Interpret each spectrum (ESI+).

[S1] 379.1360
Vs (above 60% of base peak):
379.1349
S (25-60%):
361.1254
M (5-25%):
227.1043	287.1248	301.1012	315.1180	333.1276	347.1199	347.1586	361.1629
Ion formula C19H23O8+; adduct and structure open. It comes off at 4.0 min.
Peak formulas, by exact mass: 379.1349: C19H23O8+ precursor; 361.1254: C19H21O7+ loss of H2O; 287.1248: C17H19O4+ loss of C2H4O4; 227.1043: C15H15O2+

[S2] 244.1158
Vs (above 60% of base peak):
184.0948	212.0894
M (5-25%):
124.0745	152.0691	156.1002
C11H18NO5+; most likely C11H17NO5 as [M+H]+. No structure assigned. Likely class: Carboxylic acids and derivatives. It comes off at 4.0 min.
Peak formulas, by exact mass: 212.0894: C10H14NO4+ loss of CH4O; 184.0948: C9H14NO3+ loss of C2H4O2; 156.1002: C8H14NO2+ loss of C3H4O3; 152.0691: C8H10NO2+ loss of C3H8O3; 124.0745: C7H10NO+

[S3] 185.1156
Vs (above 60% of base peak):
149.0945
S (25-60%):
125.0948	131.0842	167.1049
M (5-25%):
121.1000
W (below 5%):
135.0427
Ion formula C10H17O3+; adduct and structure open. It comes off at 4.1 min.
Peak formulas, by exact mass: 167.1049: C10H15O2+ loss of H2O; 149.0945: C10H13O+ loss of 2 H2O; 131.0842: C10H11+ loss of 3 H2O; 125.0948: C8H13O+ loss of C2H4O2; 121.1000: C9H13+ loss of CH2O2 + H2O

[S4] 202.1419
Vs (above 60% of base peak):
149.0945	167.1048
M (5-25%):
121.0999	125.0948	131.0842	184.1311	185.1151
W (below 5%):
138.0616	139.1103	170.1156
C10H20NO3+; most likely C10H16O3 as [M+NH4]+. No structure assigned. It comes off at 4.1 min.
Ranked candidates for C10H16O3 [M+NH4]+: CC(=O)CCCCC1CCC(=O)O1 (in silico) (0.17); CC(=O)CCC1CC(=O)OC1(C)C (0.03); 6,6-dimethyl-5-(2-oxopropyl)oxan-2-one, CC(=O)CC1CCC(=O)OC1(C)C (0.03); not listed (0.77)
Peak formulas, by exact mass: 185.1151: C10H17O3+ loss of NH3; 184.1311: C10H18NO2+ loss of H2O; 167.1048: C10H15O2+ loss of H2O + NH3; 149.0945: C10H13O+ loss of 2 H2O + NH3; 131.0842: C10H11+ loss of H9NO3; 125.0948: C8H13O+ loss of C2H7NO2; 121.0999: C9H13+ loss of CH7NO3

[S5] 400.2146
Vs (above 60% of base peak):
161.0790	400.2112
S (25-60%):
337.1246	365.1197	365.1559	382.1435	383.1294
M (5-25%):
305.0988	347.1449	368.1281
Unknown. It comes off at 4.1 min.

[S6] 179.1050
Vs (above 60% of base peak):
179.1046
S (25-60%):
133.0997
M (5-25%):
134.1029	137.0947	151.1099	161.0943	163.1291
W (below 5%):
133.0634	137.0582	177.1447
Ion formula C11H15O2+; adduct and structure open. It comes off at 4.2 min.
Peak formulas, by exact mass: 179.1046: C11H15O2+ precursor; 161.0943: C11H13O+ loss of H2O; 151.1099: C10H15O+ loss of CO; 137.0947: C9H13O+ loss of C2H2O; 137.0582: C8H9O2+ loss of C3H6; 133.0997: C10H13+ loss of CH2O2; 133.0634: C9H9O+ loss of C2H6O

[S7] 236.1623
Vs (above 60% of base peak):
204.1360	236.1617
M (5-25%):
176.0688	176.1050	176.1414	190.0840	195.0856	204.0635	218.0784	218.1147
Ion formula C14H22NO2+; adduct and structure open. It comes off at 4.2 min.
Peak formulas, by exact mass: 236.1617: C14H22NO2+ precursor; 204.1360: C13H18NO+ loss of CH4O; 176.1414: C12H18N+ loss of C2H4O2; 176.1050: C11H14NO+ loss of C3H8O

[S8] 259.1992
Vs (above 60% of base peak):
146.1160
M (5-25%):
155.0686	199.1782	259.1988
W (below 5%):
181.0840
C13H27N2O3+; most likely C13H26N2O3 as [M+H]+. No structure assigned. It comes off at 4.2 min.
Peak formulas, by exact mass: 259.1988: C13H27N2O3+ precursor; 199.1782: C11H23N2O+ loss of C2H4O2; 146.1160: C7H16NO2+

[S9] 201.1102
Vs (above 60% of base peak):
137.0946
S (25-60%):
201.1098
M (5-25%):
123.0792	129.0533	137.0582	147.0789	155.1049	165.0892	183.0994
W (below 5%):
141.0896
Ion formula C10H17O4+; adduct and structure open. It comes off at 4.2 min.
Peak formulas, by exact mass: 201.1098: C10H17O4+ precursor; 183.0994: C10H15O3+ loss of H2O; 165.0892: C10H13O2+ loss of 2 H2O; 155.1049: C9H15O2+ loss of CH2O2; 147.0789: C10H11O+ loss of 3 H2O; 141.0896: C8H13O2+ loss of C2H4O2; 137.0946: C9H13O+ loss of CH2O2 + H2O; 137.0582: C8H9O2+ loss of C2H8O2; 129.0533: C6H9O3+ loss of C4H8O; 123.0792: C8H11O+ loss of C2H6O3

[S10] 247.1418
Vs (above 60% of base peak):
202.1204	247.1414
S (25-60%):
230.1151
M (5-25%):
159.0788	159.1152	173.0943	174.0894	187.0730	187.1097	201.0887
Ion formula C14H19N2O2+; adduct and structure open. It comes off at 4.2 min.
Peak formulas, by exact mass: 247.1414: C14H19N2O2+ precursor; 230.1151: C14H16NO2+ loss of NH3; 202.1204: C13H16NO+ loss of CH3NO; 201.0887: C13H13O2+ loss of CH6N2; 187.1097: C13H15O+ loss of CH4N2O; 187.0730: C12H11O2+ loss of C2H8N2; 174.0894: C11H12NO+ loss of C3H7NO; 173.0943: C12H13O+ loss of C2H6N2O; 159.1152: C12H15+ loss of C2H4N2O2; 159.0788: C11H11O+ loss of C3H8N2O

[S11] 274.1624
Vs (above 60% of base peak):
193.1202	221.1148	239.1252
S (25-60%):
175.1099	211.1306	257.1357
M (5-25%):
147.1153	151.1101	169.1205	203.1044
Ion formula C13H24NO5+; adduct and structure open. It comes off at 4.2 min.
Peak formulas, by exact mass: 257.1357: C13H21O5+ loss of NH3; 239.1252: C13H19O4+ loss of H2O + NH3; 221.1148: C13H17O3+ loss of 2 H2O + NH3; 211.1306: C12H19O3+ loss of CH5NO2; 203.1044: C13H15O2+ loss of H9NO3; 193.1202: C12H17O2+ loss of CH7NO3; 175.1099: C12H15O+ loss of CH9NO4; 169.1205: C10H17O2+; 151.1101: C10H15O+; 147.1153: C11H15+

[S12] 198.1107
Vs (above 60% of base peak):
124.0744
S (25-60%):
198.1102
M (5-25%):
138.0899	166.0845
C10H16NO3+; most likely C10H15NO3 as [M+H]+. No structure assigned. It comes off at 4.3 min.
Peak formulas, by exact mass: 198.1102: C10H16NO3+ precursor; 166.0845: C9H12NO2+ loss of CH4O; 138.0899: C8H12NO+ loss of C2H4O2; 124.0744: C7H10NO+ loss of C3H6O2

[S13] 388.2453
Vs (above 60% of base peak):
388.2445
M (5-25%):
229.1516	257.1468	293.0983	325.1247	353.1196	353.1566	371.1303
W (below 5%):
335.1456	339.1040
Unknown. It comes off at 4.3 min.

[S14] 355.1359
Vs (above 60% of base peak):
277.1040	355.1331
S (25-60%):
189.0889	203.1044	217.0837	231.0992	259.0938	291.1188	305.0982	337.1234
C17H23O8+; most likely C17H22O8 as [M+H]+. No structure assigned. It comes off at 4.3 min.
Peak formulas, by exact mass: 355.1331: C17H23O8+ precursor; 305.0982: C16H17O6+ loss of CH6O2; 291.1188: C16H19O5+ loss of CH2O2 + H2O; 277.1040: C15H17O5+ loss of C2H6O3; 259.0938: C15H15O4+ loss of C2H8O4; 231.0992: C14H15O3+; 217.0837: C13H13O3+; 203.1044: C13H15O2+; 189.0889: C12H13O2+

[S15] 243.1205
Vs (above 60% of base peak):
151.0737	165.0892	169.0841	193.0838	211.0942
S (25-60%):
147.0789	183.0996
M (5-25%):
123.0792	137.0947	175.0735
Ion formula C12H19O5+; adduct and structure open. It comes off at 4.3 min.
Peak formulas, by exact mass: 211.0942: C11H15O4+ loss of CH4O; 193.0838: C11H13O3+ loss of CH6O2; 183.0996: C10H15O3+ loss of C2H4O2; 175.0735: C11H11O2+ loss of CH8O3; 169.0841: C9H13O3+ loss of C3H6O2; 165.0892: C10H13O2+ loss of C2H6O3; 151.0737: C9H11O2+ loss of C3H8O3; 147.0789: C10H11O+ loss of C2H8O4; 137.0947: C9H13O+; 123.0792: C8H11O+

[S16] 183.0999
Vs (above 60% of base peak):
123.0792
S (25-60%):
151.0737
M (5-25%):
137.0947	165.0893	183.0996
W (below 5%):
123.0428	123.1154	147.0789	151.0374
Ion formula C10H15O3+; adduct and structure open. It comes off at 4.4 min.
Peak formulas, by exact mass: 183.0996: C10H15O3+ precursor; 165.0893: C10H13O2+ loss of H2O; 151.0737: C9H11O2+ loss of CH4O; 147.0789: C10H11O+ loss of 2 H2O; 137.0947: C9H13O+ loss of CH2O2; 123.0792: C8H11O+ loss of C2H4O2

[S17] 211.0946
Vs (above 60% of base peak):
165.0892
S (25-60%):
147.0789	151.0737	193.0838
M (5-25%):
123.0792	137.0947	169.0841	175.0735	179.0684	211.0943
Ion formula C11H15O4+; adduct and structure open. It comes off at 4.4 min.
Peak formulas, by exact mass: 211.0943: C11H15O4+ precursor; 193.0838: C11H13O3+ loss of H2O; 179.0684: C10H11O3+ loss of CH4O; 175.0735: C11H11O2+ loss of 2 H2O; 169.0841: C9H13O3+ loss of C2H2O; 165.0892: C10H13O2+ loss of CH2O2; 151.0737: C9H11O2+ loss of C2H4O2; 147.0789: C10H11O+ loss of CH2O2 + H2O; 137.0947: C9H13O+ loss of C2H2O3; 123.0792: C8H11O+ loss of C3H4O3

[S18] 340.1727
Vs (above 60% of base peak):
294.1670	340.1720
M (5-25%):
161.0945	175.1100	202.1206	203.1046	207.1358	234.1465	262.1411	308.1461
C17H26NO6+; most likely C17H25NO6 as [M+H]+. No structure assigned. Likely class: Carboxylic acids and derivatives. It comes off at 4.4 min.
Peak formulas, by exact mass: 340.1720: C17H26NO6+ precursor; 308.1461: C16H22NO5+ loss of CH4O; 294.1670: C16H24NO4+ loss of CH2O2; 262.1411: C15H20NO3+ loss of C2H6O3; 234.1465: C14H20NO2+; 207.1358: C13H19O2+; 203.1046: C13H15O2+; 202.1206: C13H16NO+; 175.1100: C12H15O+; 161.0945: C11H13O+

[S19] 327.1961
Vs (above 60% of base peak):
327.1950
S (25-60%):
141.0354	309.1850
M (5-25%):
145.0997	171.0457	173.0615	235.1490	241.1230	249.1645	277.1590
Best ion formula, uncertain: C18H31O3S+. It comes off at 4.4 min.
Peak formulas, by exact mass: 327.1950: C18H31O3S+ precursor; 309.1850: C18H29O2S+ loss of H2O; 277.1590: C17H25OS+ loss of CH6O2; 249.1645: C16H25S+ loss of C2H6O3; 241.1230: C13H21O2S+ loss of C5H10O; 235.1490: C15H23S+ loss of C3H8O3; 173.0615: C8H13O2S+; 171.0457: C8H11O2S+; 145.0997: C11H13+; 141.0354: C7H9OS+

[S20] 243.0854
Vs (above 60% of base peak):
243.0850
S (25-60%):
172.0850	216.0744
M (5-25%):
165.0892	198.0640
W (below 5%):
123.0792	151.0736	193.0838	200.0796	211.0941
C12H10N4O2, [M+H]+: lumichrome or an isomer (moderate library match). Cc1cc2nc3nc(O)nc(O)c3nc2cc1C. Compound class: Organoheterocyclic compounds > Pteridines and derivatives. It comes off at 4.4 min.
Peak formulas, by exact mass: 243.0850: C12H11N4O2+ precursor; 216.0744: C11H10N3O2+ loss of HCN; 200.0796: C11H10N3O+ loss of HNCO; 198.0640: C11H8N3O+ loss of CH3NO; 172.0850: C10H10N3+ loss of C2HNO2

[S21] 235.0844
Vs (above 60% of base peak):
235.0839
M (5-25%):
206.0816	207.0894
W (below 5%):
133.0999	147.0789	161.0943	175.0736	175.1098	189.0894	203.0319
C15H11N2O+; most likely C15H10N2O as [M+H]+. No structure assigned. It comes off at 4.4 min.
Peak formulas, by exact mass: 235.0839: C15H11N2O+ precursor; 207.0894: C14H11N2+ loss of CO; 206.0816: C14H10N2+•

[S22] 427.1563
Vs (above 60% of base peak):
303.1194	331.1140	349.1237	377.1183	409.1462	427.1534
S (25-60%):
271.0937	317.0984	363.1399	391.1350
C20H27O10+; most likely C20H26O10 as [M+H]+. No structure assigned. It comes off at 4.4 min.
Peak formulas, by exact mass: 427.1534: C20H27O10+ precursor; 391.1350: C20H23O8+ loss of 2 H2O; 377.1183: C19H21O8+ loss of CH6O2; 363.1399: C19H23O7+ loss of CH2O2 + H2O; 349.1237: C18H21O7+ loss of C2H6O3; 331.1140: C18H19O6+ loss of C2H8O4; 317.0984: C17H17O6+; 303.1194: C17H19O5+

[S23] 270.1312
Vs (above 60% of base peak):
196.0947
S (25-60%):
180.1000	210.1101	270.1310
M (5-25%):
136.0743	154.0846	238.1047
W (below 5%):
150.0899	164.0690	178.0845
Ion formula C13H20NO5+; adduct and structure open. It comes off at 4.5 min.
Peak formulas, by exact mass: 270.1310: C13H20NO5+ precursor; 238.1047: C12H16NO4+ loss of CH4O; 210.1101: C11H16NO3+ loss of C2H4O2; 196.0947: C10H14NO3+ loss of C3H6O2; 180.1000: C10H14NO2+ loss of C3H6O3; 178.0845: C10H12NO2+ loss of C3H8O3; 164.0690: C9H10NO2+; 154.0846: C8H12NO2+; 150.0899: C9H12NO+; 136.0743: C8H10NO+

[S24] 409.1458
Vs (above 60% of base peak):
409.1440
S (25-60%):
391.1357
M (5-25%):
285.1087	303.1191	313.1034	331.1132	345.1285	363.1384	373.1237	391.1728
Ion formula C20H25O9+; adduct and structure open. It comes off at 4.5 min.
Peak formulas, by exact mass: 409.1440: C20H25O9+ precursor; 391.1357: C20H23O8+ loss of H2O; 373.1237: C20H21O7+ loss of 2 H2O; 331.1132: C18H19O6+ loss of C2H6O3; 313.1034: C18H17O5+ loss of C2H8O4; 303.1191: C17H19O5+; 285.1087: C17H17O4+

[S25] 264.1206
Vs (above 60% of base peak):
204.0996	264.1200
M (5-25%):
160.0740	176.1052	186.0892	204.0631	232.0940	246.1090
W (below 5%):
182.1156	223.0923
Ion formula C14H18NO4+; adduct and structure open. It comes off at 4.5 min.
Peak formulas, by exact mass: 264.1200: C14H18NO4+ precursor; 246.1090: C14H16NO3+ loss of H2O; 232.0940: C13H14NO3+ loss of CH4O; 204.0996: C12H14NO2+ loss of C2H4O2; 204.0631: C11H10NO3+ loss of C3H8O; 186.0892: C12H12NO+ loss of C2H6O3; 182.1156: C10H16NO2+ loss of C4H2O2; 176.1052: C11H14NO+ loss of C3H4O3; 160.0740: C10H10NO+

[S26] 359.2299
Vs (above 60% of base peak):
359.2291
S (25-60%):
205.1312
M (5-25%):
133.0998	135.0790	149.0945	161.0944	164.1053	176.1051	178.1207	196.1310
Ion formula C21H31N2O3+; adduct and structure open. It comes off at 4.5 min.
Peak formulas, by exact mass: 359.2291: C21H31N2O3+ precursor; 205.1312: C12H17N2O+; 196.1310: C11H18NO2+; 178.1207: C11H16NO+; 176.1051: C11H14NO+; 164.1053: C10H14NO+; 161.0944: C11H13O+; 149.0945: C10H13O+; 135.0790: C9H11O+; 133.0998: C10H13+

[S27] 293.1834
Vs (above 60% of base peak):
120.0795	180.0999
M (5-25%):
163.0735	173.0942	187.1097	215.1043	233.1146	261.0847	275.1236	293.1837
C16H25N2O3+; most likely C16H24N2O3 as [M+H]+. No structure assigned. Likely class: Carboxylic acids and derivatives. It comes off at 4.5 min.
Peak formulas, by exact mass: 293.1837: C16H25N2O3+ precursor; 233.1146: C14H17O3+ loss of C2H8N2; 215.1043: C14H15O2+ loss of C2H10N2O; 187.1097: C13H15O+; 180.0999: C10H14NO2+; 173.0942: C12H13O+; 163.0735: C10H11O2+; 120.0795: C8H10N+

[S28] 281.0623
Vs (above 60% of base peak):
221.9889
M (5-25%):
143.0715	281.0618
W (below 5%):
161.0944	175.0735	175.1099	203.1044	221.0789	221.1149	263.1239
Ion formula C13H18BrN2+; adduct and structure open. It comes off at 4.5 min.
Ranked candidates for C13H18BrN2 [M]+: 2-(5-bromo-1H-indol-3-yl)ethyl-trimethylazanium, C[N+](C)(C)CCc1c[nH]c2ccc(Br)cc12 (0.07); C[N+](C)(C)CCc1c[nH]c2cc(Br)ccc12 (in silico) (0.06); not listed (0.87)
Peak formulas, by exact mass: 281.0618: C13H18BrN2+ precursor; 221.9889: C10H9BrN+ loss of C3H9N; 143.0715: C10H9N+•

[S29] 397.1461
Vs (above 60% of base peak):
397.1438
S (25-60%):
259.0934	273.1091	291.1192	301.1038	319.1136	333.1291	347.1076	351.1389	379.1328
C19H25O9+; most likely C19H24O9 as [M+H]+. No structure assigned. It comes off at 4.5 min.
Peak formulas, by exact mass: 397.1438: C19H25O9+ precursor; 333.1291: C18H21O6+ loss of CH2O2 + H2O; 319.1136: C17H19O6+ loss of C2H6O3; 301.1038: C17H17O5+ loss of C2H8O4; 291.1192: C16H19O5+; 273.1091: C16H17O4+; 259.0934: C15H15O4+

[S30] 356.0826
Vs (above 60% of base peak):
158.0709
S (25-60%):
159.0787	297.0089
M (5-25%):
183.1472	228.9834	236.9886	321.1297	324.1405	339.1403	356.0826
Unknown. It comes off at 4.5 min.

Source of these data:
Listed for the study as a whole: Synechococcus, environmental samples
MS platform: Orbitrap Fusion
Preparation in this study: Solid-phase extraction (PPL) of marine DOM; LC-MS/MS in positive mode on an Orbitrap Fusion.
Method: positive mode MS2, Orbitrap Fusion
Material: algal extract diluted in marine DOM
Dataset: DOM Interlab-LCMS 2021 - lab20
MassIVE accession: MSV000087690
